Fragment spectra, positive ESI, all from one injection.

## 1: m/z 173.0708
122.0192   6; 130.0650   7 "C9H8N+";
132.0446   12 "C8H6NO+"; 133.0522   11 "C8H7NO+•";
145.0760   100 "C9H9N2+"; 146.0600   19 "C9H8NO+";
150.0143   11; 173.0706   24 "C10H9N2O+ (precursor)"
Ion formula C10H9N2O+; adduct and structure open. Estimated probability 0.98. Retention 641 s.

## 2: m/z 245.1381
57.0702   4 "C4H9+"; 73.0648   39 "C4H9O+";
85.0648   100 "C5H9O+"; 115.0753   13 "C6H11O2+";
143.0704   7 "C7H11O3+"; 245.1379   20 "C12H21O5+ (precursor)"
Ion formula C12H21O5+; adduct and structure open. Estimated probability 0.98. Retention 668 s.

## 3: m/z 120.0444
65.0387   13 "C5H5+"; 92.0494   75 "C6H6N+";
120.0444   100 "C7H6NO+ (precursor)"
Ion formula C7H6NO+; adduct and structure open. Estimated probability 1.00. Retention 637 s.

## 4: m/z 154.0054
71.9403   11; 90.0340   4 "C6H4N+";
98.9995   4 "C5H4Cl+"; 112.9667   10 "C4ClNO+•";
126.0105   58 "C6H5ClN+"; 130.9768   5;
148.9767   3; 154.0054   100 "C7H5ClNO+ (precursor)"
Ion formula C7H5ClNO+; adduct and structure open. Estimated probability 0.95. Retention 735 s.
Possible structures for C7H6ClNO2 [M+H-H2O]+ (probability): 0.13 2-amino-5-chlorobenzoic acid, Nc1ccc(Cl)cc1C(=O)O; 0.05 2-Amino-4-chlorobenzoic acid, Nc1cc(Cl)ccc1C(=O)O; 0.03 2-Amino-3-chlorobenzoic acid, Nc1c(Cl)cccc1C(=O)O; 0.79 something else

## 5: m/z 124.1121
55.0544   2 "C4H7+"; 56.0498   1 "C3H6N+";
58.0654   5 "C3H8N+"; 67.0543   4 "C5H7+";
78.0091   1; 79.0541   19 "C6H7+";
81.0698   6 "C6H9+"; 82.0650   8 "C5H8N+";
83.0147   1; 83.0731   1;
83.0854   3 "C6H11+"; 96.0445   3;
96.0806   3 "C6H10N+"; 97.1013   1 "C7H13+";
100.0242   2; 101.0249   11;
107.0855   13 "C8H11+"; 109.0647   1;
112.9686   1; 118.0351   2;
119.0358   7; 124.1120   100 "C8H14N+ (precursor)"
Ion formula C8H14N+; adduct and structure open. Estimated probability 0.99. Retention 727 s.

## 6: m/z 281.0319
92.0805   5; 164.0256   11 "C9H7ClN+";
166.0053   5 "C8H5ClNO+"; 190.0059   4 "C10H5ClNO+";
191.0366   7 "C10H8ClN2+"; 192.0211   100 "C10H7ClNO+";
207.0325   29 "C10H8ClN2O+"; 208.0159   23 "C10H7ClNO2+";
209.0472   7 "C10H10ClN2O+"; 226.8956   5;
235.0258   12 "C11H8ClN2O2+"; 236.0104   36 "C11H7ClNO3+";
253.0359   6; 270.7191   5
Ion formula C12H10ClN2O4+; adduct and structure open. Estimated probability 1.00. Retention 678 s.
Possible structures for C12H9ClN2O4 [M+H]+ (probability): 0.10 O=C1NC2(C(=O)O)CCC(=O)N2c2ccc(Cl)cc21; 0.90 something else

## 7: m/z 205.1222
107.0492   15 "C7H7O+"; 117.0698   8 "C9H9+";
159.1168   56 "C12H15+"; 163.0753   100 "C10H11O2+";
177.0911   10 "C11H13O2+"; 205.1223   22 "C13H17O2+ (precursor)"
Ion formula C13H17O2+; adduct and structure open. Likely class: Phenylpropanoic acids. Estimated probability 1.00. Retention 736 s.

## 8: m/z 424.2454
81.0698   5 "C6H9+"; 90.9116   3;
92.0798   6; 95.0852   5 "C7H11+";
104.1071   16 "C5H14NO+"; 117.9136   4;
119.0490   4 "C8H7O+"; 172.1333   7 "C9H18NO2+";
173.1553   4; 184.0734   47 "C5H15NO4P+";
185.0753   4; 186.1486   5 "C10H20NO2+";
196.1059   4; 198.1492   5 "C11H20NO2+";
202.0990   26; 220.1103   22 "C9H19NO3P+";
246.1258   7 "C11H21NO3P+"; 292.2265   12 "C18H30NO2+";
293.2117   8 "C18H29O3+"; 310.2373   6 "C18H32NO3+";
328.2029   10 "C17H31NO3P+"; 346.2135   7 "C17H33NO4P+";
364.2250   20 "C17H35NO5P+"; 406.2361   24 "C19H37NO6P+";
424.2464   100 "C19H39NO7P+ (precursor)"
Fragments are those of a lysophosphatidylcholine. Mass fits LPC 11:1, C19H38NO7P, as [M+H]+. Retention 735 s.

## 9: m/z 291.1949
57.0337   4 "C3H5O+"; 57.0701   2 "C4H9+";
67.0545   3 "C5H7+"; 79.0544   3 "C6H7+";
81.0701   3 "C6H9+"; 107.0490   3 "C7H7O+";
109.0649   45 "C7H9O+"; 109.1012   3 "C8H13+";
119.0855   3 "C9H11+"; 121.0643   5 "C8H9O+";
121.1013   2 "C9H13+"; 123.0802   4 "C8H11O+";
127.0764   2; 131.0855   3 "C10H11+";
133.1012   3 "C10H13+"; 135.0800   4 "C9H11O+";
145.1012   4 "C11H13+"; 149.0958   3 "C10H13O+";
159.1158   4; 161.0959   4 "C11H13O+";
217.1587   3 "C15H21O+"; 219.1381   8 "C14H19O2+";
255.1752   7 "C18H23O+"; 257.2070   3;
272.9847   3; 273.1848   25 "C18H25O2+";
291.1953   100 "C18H27O3+ (precursor)"
Ion formula C18H27O3+; adduct and structure open. Estimated probability 1.00. Retention 655 s.

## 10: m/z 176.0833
55.0546   36 "C4H7+"; 67.0545   9 "C5H7+";
81.0699   47 "C6H9+"; 95.0855   67 "C7H11+";
97.1011   31 "C7H13+"; 98.0603   7 "C5H8NO+";
98.0965   34 "C6H12N+"; 120.0810   5;
123.0804   50; 125.0025   9;
140.1070   79 "C8H14NO+"; 173.9766   6;
176.0836   100 "C8H15ClNO+ (precursor)"
Ion formula C8H15ClNO+; adduct and structure open. Estimated probability 0.94. Retention 658 s.

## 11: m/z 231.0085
117.0572   24 "C8H7N+•"; 125.0150   12 "C7H6Cl+";
152.0262   100 "C8H7ClN+"; 188.0029   37 "C8H8Cl2N+";
231.0085   7 "C9H9Cl2N2O+ (precursor)"
Ion C9H9Cl2N2O+, likely [M+H]+ of C9H8Cl2N2O; structure open. Estimated probability 0.82. Retention 676 s.

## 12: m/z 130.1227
57.0702   3 "C4H9+"; 60.0446   68 "C2H6NO+";
71.0856   7 "C5H11+"; 71.9295   4;
74.0964   4 "C4H12N+"; 84.0444   46;
84.0808   32 "C5H10N+"; 87.0042   4;
88.1118   4 "C5H14N+"; 88.9529   4;
88.9685   3; 97.0076   21;
107.9503   3; 112.0756   4;
119.0533   3; 120.0230   6;
125.9050   3; 130.1227   100 "C7H16NO+ (precursor)"
Ion C7H16NO+, likely [M+H]+ of C7H15NO; structure open. Estimated probability 0.92. Retention 673 s.
Possible structures for C7H15NO [M+H]+ (probability): 0.11 N-(2-methylbutyl)acetamide, CCC(C)CNC(C)=O; 0.09 N-pentylacetamide, CCCCCNC(C)=O; 0.07 N-(3-Methylbutyl)acetamide, CC(=O)NCCC(C)C; 0.73 something else

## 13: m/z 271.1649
55.0546   8 "C4H7+"; 69.0334   6 "C4H5O+";
78.9507   5; 84.0444   21 "C4H6NO+";
88.8692   5; 92.0794   6;
97.1012   13 "C7H13+"; 101.0709   15 "C4H9N2O+";
113.9638   6; 125.0963   36 "C8H13O+";
129.0659   35 "C5H9N2O2+"; 130.0499   100 "C5H8NO3+";
135.0020   7; 142.1235   8 "C8H16NO+";
147.0766   57 "C5H11N2O3+"; 253.1557   7;
254.1385   13 "C13H20NO4+"; 271.1672   38 "C13H23N2O4+ (precursor)"
C13H22N2O4, seen as [M+H]+: FA 8:1 amide of glutamine. Retention 665 s.

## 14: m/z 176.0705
120.0808   49 "C8H10N+"; 125.0019   9;
130.0651   100 "C9H8N+"; 131.0491   7 "C9H7O+";
132.0444   13 "C8H6NO+"; 148.0754   44 "C9H10NO+";
150.8683   6; 158.0601   34 "C10H8NO+";
173.1621   5; 176.0709   43 "C10H10NO2+ (precursor)"
Ion C10H10NO2+, likely [M+H]+ of C10H9NO2; structure open. Estimated probability 0.91. Retention 613 s.

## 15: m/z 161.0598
91.0543   6 "C7H7+"; 105.0700   18 "C8H9+";
115.0543   5 "C9H7+"; 119.9572   6;
133.0648   100 "C9H9O+"; 161.0597   48 "C10H9O2+ (precursor)"
Ion formula C10H9O2+; adduct and structure open. May be an in-source fragment. Estimated probability 1.00. Retention 708 s.

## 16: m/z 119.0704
55.0546   30 "C4H7+"; 59.9305   9;
73.0648   100 "C4H9O+"; 91.0542   85;
110.8931   5; 119.0683   10
Ion C5H11O3+, likely [M+H]+ of C5H10O3; structure open. Estimated probability 0.98. Retention 705 s.
Possible structures for C5H10O3 [M+H]+ (probability): 0.36 2-Hydroxy-3-methylbutyric acid, CC(C)C(O)C(=O)O; 0.15 CCCC(O)C(=O)O; 0.08 2-hydroxy-2-methylbutyric acid, CCC(C)(O)C(=O)O; 0.04 3-hydroxy-2,2-dimethylpropanoic acid, CC(C)(CO)C(=O)O; 0.37 something else

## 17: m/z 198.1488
57.0341   4 "C3H5O+"; 57.0704   5 "C4H9+";
66.0948   4; 67.0543   5 "C5H7+";
69.0700   23 "C5H9+"; 79.0545   4 "C6H7+";
81.0698   7 "C6H9+"; 93.0699   6 "C7H9+";
93.9434   4; 97.0650   9 "C6H9O+";
107.0856   7 "C8H11+"; 111.0802   5 "C7H11O+";
111.1169   6 "C8H15+"; 115.9641   14;
133.9744   5; 135.1167   49 "C10H15+";
142.8196   4; 152.1435   43 "C10H18N+";
153.1277   25 "C10H17O+"; 170.1539   20 "C10H20NO+";
198.1488   100 "C11H20NO2+ (precursor)"
Ion formula C11H20NO2+; adduct and structure open. Estimated probability 1.00. Retention 692 s.
Possible structures for C11H19NO2 [M+H]+ (probability): 0.11 azacyclododecane-2,12-dione, O=C1CCCCCCCCCC(=O)N1; 0.89 something else

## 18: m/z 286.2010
60.0810   12 "C3H10N+"; 85.0284   100 "C4H5O2+";
97.1011   7 "C7H13+"; 227.1276   20 "C12H19O4+";
286.2010   89 "C15H28NO4+ (precursor)"
Ion formula C15H28NO4+; adduct and structure open. Likely class: Fatty Acyls. Estimated probability 1.00. Retention 678 s.

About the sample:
Source: Homo sapiens
Material: plasma
Method: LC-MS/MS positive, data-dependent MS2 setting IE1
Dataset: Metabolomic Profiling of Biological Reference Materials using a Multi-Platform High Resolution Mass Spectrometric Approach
Tags: Metabolomics, Biofluid
Accession: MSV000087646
